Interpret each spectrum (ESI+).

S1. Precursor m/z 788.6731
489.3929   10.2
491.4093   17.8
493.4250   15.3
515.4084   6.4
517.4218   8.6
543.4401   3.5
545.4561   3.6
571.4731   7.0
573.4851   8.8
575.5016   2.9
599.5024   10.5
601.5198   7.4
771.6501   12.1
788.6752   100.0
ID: Lipid: TG 46:4 (C49H86O6, [M+NH4]+). RT = 9.4 min.
Assigned peaks: 788.6752 = C49H90NO6+ (precursor); 771.6501 = C49H87O6+ (loss of NH3); 601.5198 = C39H69O4+; 599.5024 = C39H67O4+; 575.5016 = C37H67O4+; 573.4851 = C37H65O4+; 571.4731 = C37H63O4+; 545.4561 = C35H61O4+; 543.4401 = C35H59O4+; 515.4084 = C33H55O4+; 493.4250 = C31H57O4+; 491.4093 = C31H55O4+; 489.3929 = C31H53O4+

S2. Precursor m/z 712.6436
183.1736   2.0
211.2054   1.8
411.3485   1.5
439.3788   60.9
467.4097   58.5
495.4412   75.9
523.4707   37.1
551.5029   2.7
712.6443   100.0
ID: Lipid: TG 40:0 (C43H82O6, [M+NH4]+). RT = 9.4 min.
Assigned peaks: 712.6443 = C43H86NO6+ (precursor); 523.4707 = C33H63O4+; 495.4412 = C31H59O4+; 467.4097 = C29H55O4+; 439.3788 = C27H51O4+

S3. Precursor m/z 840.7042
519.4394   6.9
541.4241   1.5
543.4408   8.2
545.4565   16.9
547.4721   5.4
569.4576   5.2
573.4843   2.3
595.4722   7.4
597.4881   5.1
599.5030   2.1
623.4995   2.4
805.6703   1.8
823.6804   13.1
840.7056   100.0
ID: Level 3: TG 50:6 | C53H90O6 | [M+NH4]+. RT = 9.5 min.
Assigned peaks: 840.7056 = C53H94NO6+ (precursor); 823.6804 = C53H91O6+ (loss of NH3); 805.6703 = C53H89O5+ (loss of H2O + NH3); 599.5030 = C39H67O4+; 597.4881 = C39H65O4+; 595.4722 = C39H63O4+; 569.4576 = C37H61O4+; 547.4721 = C35H63O4+; 545.4565 = C35H61O4+; 543.4408 = C35H59O4+; 541.4241 = C35H57O4+; 519.4394 = C33H59O4+

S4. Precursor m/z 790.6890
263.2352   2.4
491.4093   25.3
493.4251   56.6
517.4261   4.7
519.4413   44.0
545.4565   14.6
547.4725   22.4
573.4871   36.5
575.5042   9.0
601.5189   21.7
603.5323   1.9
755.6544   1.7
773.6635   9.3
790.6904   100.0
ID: Level 3: TG 46:3 | C49H88O6 | [M+NH4]+. RT = 9.6 min.
Assigned peaks: 790.6904 = C49H92NO6+ (precursor); 773.6635 = C49H89O6+ (loss of NH3); 601.5189 = C39H69O4+; 575.5042 = C37H67O4+; 573.4871 = C37H65O4+; 547.4725 = C35H63O4+; 545.4565 = C35H61O4+; 519.4413 = C33H59O4+; 517.4261 = C33H57O4+; 493.4251 = C31H57O4+; 491.4093 = C31H55O4+

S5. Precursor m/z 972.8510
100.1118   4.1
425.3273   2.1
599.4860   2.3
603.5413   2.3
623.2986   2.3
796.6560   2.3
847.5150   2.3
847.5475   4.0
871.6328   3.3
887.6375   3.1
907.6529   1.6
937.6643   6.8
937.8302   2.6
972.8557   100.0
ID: No annotation. RT = 9.6 min

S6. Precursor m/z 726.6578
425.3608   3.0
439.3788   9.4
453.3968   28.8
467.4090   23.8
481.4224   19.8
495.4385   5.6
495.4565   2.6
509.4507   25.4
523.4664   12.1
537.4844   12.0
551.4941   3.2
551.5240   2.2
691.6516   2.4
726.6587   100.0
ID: triacylglycerol; TG 41:0; C44H84O6; [M+NH4]+. Sum composition; the individual chains are not resolved. RT = 9.6 min.
Assigned peaks: 726.6587 = C44H88NO6+ (precursor); 495.4385 = C31H59O4+; 481.4224 = C30H57O4+; 467.4090 = C29H55O4+; 453.3968 = C28H53O4+; 439.3788 = C27H51O4+; 425.3608 = C26H49O4+

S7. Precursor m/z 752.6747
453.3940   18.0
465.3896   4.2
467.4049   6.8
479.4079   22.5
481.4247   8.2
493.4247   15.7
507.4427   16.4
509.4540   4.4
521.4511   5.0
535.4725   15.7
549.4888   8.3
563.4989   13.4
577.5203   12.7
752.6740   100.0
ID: [M+NH4]+ of TG 43:1, C46H86O6 (rule-based lipid annotation). RT = 9.6 min.
Assigned peaks: 752.6740 = C46H90NO6+ (precursor); 577.5203 = C37H69O4+; 549.4888 = C35H65O4+; 535.4725 = C34H63O4+; 509.4540 = C32H61O4+; 507.4427 = C32H59O4+; 493.4247 = C31H57O4+; 481.4247 = C30H57O4+; 479.4079 = C30H55O4+; 453.3940 = C28H53O4+

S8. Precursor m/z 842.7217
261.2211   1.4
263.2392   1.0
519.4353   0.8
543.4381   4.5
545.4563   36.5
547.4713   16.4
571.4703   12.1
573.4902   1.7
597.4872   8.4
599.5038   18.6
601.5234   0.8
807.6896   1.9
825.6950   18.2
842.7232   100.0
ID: [M+NH4]+ of TG 50:5, C53H92O6 (rule-based lipid annotation). RT = 9.7 min.
Assigned peaks: 842.7232 = C53H96NO6+ (precursor); 825.6950 = C53H93O6+ (loss of NH3); 807.6896 = C53H91O5+ (loss of H2O + NH3); 599.5038 = C39H67O4+; 597.4872 = C39H65O4+; 573.4902 = C37H65O4+; 571.4703 = C37H63O4+; 547.4713 = C35H63O4+; 545.4563 = C35H61O4+; 543.4381 = C35H59O4+

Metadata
Organism: Homo sapiens
Method: QTOF positive mode
Treatment: one hour after acute exercise
Material: subcutaneous adipose tissue
Project: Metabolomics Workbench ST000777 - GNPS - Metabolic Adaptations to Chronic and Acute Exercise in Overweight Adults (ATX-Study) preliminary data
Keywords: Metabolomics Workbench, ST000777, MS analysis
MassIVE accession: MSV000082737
